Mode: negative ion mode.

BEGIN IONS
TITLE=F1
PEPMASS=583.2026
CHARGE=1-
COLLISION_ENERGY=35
195.078 1
327.268 14
375.152 100 C13H27O12-
421.278 1
536.340 6
537.048 15
539.213 1
565.407 2
END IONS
The ion is C27H35O14-. (p = 0.92). RT = 37.4 min

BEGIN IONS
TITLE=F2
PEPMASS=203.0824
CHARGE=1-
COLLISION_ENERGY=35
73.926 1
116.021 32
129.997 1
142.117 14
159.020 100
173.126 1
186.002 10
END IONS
Ion C11H11N2O2-, likely [M-H]- of C11H12N2O2; structure open. (p = 0.96). RT = 44.2 min

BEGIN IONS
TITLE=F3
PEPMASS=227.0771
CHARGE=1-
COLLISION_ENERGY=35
181.071 100 C6H13O6-
183.153 3
207.148 3
209.150 4
211.122 2
END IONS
The ion is C7H15O8-. (p = 1.00). RT = 59.8 min

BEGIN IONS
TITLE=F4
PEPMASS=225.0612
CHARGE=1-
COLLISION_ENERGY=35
121.151 6
133.099 1
134.870 2
152.897 3
179.057 100 C6H11O6-
181.024 10
204.918 4
207.201 10
END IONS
The ion is C7H13O8-. (p = 0.96). RT = 8.9 min

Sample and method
Listed for the study as a whole: Petroselinum crispum, blank sample
Acquired on: LTQ-FT (Thermo Fisher Scientific)
Sample: treatment: cultivation shelf grown; cultivar: Paramount; tissue: root
Study: LC-MS analysis of parsley
Accession: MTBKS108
